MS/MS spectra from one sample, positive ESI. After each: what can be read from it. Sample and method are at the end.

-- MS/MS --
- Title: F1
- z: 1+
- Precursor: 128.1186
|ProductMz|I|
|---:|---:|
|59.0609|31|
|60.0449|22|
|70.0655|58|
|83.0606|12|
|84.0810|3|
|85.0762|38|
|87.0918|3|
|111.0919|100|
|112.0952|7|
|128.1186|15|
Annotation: The ion is C6H14N3+. Retention time: 436 s.
Ranked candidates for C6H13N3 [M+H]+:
- 2-(2-methyl-4,5-dihydroimidazol-1-yl)ethanamine, CC1=NCCN1CCN (0.10)
- something else (0.90)
Peak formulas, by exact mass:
- 59.0609: C2H7N2+ (C4H7N lost)
- 70.0655: C4H8N+ (C2H6N2 lost)
- 83.0606: C4H7N2+ (C2H7N lost)
- 85.0762: C4H9N2+ (C2H5N lost)
- 111.0919: C6H11N2+ (NH3 lost)
- 128.1186: C6H14N3+ (precursor)

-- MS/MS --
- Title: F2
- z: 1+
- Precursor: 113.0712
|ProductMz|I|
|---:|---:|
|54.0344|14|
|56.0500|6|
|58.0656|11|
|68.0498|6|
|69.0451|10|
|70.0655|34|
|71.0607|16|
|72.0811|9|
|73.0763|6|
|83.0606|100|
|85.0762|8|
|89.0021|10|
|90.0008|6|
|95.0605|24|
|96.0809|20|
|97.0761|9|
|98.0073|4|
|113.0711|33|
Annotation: Likely formula C5H8N2O ([M+H]+, ion C5H9N2O+). Retention time: 428 s.
Peak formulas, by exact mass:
- 54.0344: C3H4N+ (C2H5NO lost)
- 56.0500: C3H6N+ (C2H3NO lost)
- 58.0656: C3H8N+ (C2HNO lost)
- 68.0498: C4H6N+ (CH3NO lost)
- 69.0451: C3H5N2+ (C2H4O lost)
- 70.0655: C4H8N+ (HNCO lost)
- 71.0607: C3H7N2+ (C2H2O lost)
- 83.0606: C4H7N2+ (CH2O lost)
- 85.0762: C4H9N2+ (CO lost)
- 95.0605: C5H7N2+ (H2O lost)
- 113.0711: C5H9N2O+ (precursor)

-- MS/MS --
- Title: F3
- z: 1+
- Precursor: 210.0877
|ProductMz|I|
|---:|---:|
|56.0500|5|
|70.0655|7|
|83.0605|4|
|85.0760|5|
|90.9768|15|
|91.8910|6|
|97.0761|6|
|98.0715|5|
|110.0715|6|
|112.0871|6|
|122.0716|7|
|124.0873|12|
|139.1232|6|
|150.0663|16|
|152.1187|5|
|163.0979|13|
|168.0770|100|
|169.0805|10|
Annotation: The ion is C9H12N3O3+. Retention time: 442 s.
Peak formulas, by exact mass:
- 56.0500: C3H6N+
- 70.0655: C4H8N+
- 83.0605: C4H7N2+
- 85.0760: C4H9N2+
- 97.0761: C5H9N2+
- 98.0715: C4H8N3+
- 110.0715: C5H8N3+
- 112.0871: C5H10N3+ (C4H2O3 lost)
- 122.0716: C6H8N3+ (C3H4O3 lost)
- 124.0873: C6H10N3+ (C3H2O3 lost)
- 150.0663: C7H8N3O+ (C2H4O2 lost)
- 168.0770: C7H10N3O2+ (C2H2O lost)

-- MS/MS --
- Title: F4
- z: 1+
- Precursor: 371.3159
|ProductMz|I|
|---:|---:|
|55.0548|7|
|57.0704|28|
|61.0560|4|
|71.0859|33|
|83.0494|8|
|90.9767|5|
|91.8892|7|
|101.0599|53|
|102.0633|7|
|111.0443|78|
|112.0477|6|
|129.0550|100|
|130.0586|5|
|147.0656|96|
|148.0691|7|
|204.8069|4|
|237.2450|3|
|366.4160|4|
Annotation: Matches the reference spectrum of Di(2-ethylhexyl) adipate. Formula C22H42O4, ion [M+H]+, structure CCCCC(CC)COC(=O)CCCCC(=O)OCC(CC)CCCC. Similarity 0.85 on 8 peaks. Retention time: 447 s.
Peak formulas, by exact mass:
- 55.0548: C4H7+
- 57.0704: C4H9+
- 71.0859: C5H11+
- 83.0494: C5H7O+
- 101.0599: C5H9O2+
- 111.0443: C6H7O2+
- 129.0550: C6H9O3+
- 147.0656: C6H11O4+

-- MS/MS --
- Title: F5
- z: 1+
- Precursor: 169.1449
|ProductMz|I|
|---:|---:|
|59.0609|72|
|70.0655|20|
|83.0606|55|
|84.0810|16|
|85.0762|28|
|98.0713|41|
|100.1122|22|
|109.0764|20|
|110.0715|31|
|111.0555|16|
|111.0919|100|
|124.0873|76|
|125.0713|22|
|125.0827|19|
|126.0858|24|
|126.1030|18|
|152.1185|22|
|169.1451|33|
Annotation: The ion is C8H17N4+. Retention time: 443 s.
Peak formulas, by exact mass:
- 59.0609: C2H7N2+
- 70.0655: C4H8N+ (C4H9N3 lost)
- 83.0606: C4H7N2+ (C4H10N2 lost)
- 84.0810: C5H10N+ (C3H7N3 lost)
- 85.0762: C4H9N2+ (C4H8N2 lost)
- 98.0713: C4H8N3+ (C4H9N lost)
- 100.1122: C6H14N+ (C2H3N3 lost)
- 109.0764: C6H9N2+ (C2H8N2 lost)
- 110.0715: C5H8N3+ (C3H9N lost)
- 111.0919: C6H11N2+ (C2H6N2 lost)
- 124.0873: C6H10N3+ (C2H7N lost)
- 125.0827: C5H9N4+ (C3H8 lost)
- 126.1030: C6H12N3+ (C2H5N lost)
- 152.1185: C8H14N3+ (NH3 lost)
- 169.1451: C8H17N4+ (precursor)

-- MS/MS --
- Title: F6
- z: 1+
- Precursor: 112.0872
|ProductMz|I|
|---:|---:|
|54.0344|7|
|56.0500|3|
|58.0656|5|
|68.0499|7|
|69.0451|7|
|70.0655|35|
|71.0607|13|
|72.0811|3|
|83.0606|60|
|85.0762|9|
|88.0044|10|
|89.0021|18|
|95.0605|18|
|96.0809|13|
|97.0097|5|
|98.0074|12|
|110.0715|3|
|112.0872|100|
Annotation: Likely formula C5H9N3 ([M+H]+, ion C5H10N3+). Retention time: 428 s.
Peak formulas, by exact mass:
- 54.0344: C3H4N+ (C2H6N2 lost)
- 56.0500: C3H6N+ (C2H4N2 lost)
- 58.0656: C3H8N+ (C2H2N2 lost)
- 68.0499: C4H6N+ (CH4N2 lost)
- 69.0451: C3H5N2+ (C2H5N lost)
- 70.0655: C4H8N+ (CH2N2 lost)
- 71.0607: C3H7N2+ (C2H3N lost)
- 72.0811: C4H10N+ (CN2 lost)
- 83.0606: C4H7N2+ (CH3N lost)
- 85.0762: C4H9N2+ (HCN lost)
- 95.0605: C5H7N2+ (NH3 lost)
- 112.0872: C5H10N3+ (precursor)

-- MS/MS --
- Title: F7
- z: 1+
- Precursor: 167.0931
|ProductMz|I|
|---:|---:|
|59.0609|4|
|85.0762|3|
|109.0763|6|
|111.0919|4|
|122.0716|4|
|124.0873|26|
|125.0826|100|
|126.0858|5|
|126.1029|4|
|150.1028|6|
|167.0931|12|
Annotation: The ion is C7H11N4O+. Retention time: 443 s.
Peak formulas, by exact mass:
- 109.0763: C6H9N2+ (CH2N2O lost)
- 124.0873: C6H10N3+ (HNCO lost)
- 125.0826: C5H9N4+ (C2H2O lost)
- 167.0931: C7H11N4O+ (precursor)

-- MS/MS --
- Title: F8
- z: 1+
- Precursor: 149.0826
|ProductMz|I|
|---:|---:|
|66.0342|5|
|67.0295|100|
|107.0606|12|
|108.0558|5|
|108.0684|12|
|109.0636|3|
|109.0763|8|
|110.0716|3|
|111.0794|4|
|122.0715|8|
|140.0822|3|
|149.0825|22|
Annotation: The ion is C7H9N4+. Retention time: 444 s.
Peak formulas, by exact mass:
- 66.0342: C4H4N+ (C3H5N3 lost)
- 67.0295: C3H3N2+ (C4H6N2 lost)
- 107.0606: C6H7N2+ (CH2N2 lost)
- 108.0558: C5H6N3+ (C2H3N lost)
- 108.0684: C6H8N2+•
- 109.0763: C6H9N2+ (CN2 lost)
- 122.0715: C6H8N3+ (HCN lost)
- 149.0825: C7H9N4+ (precursor)
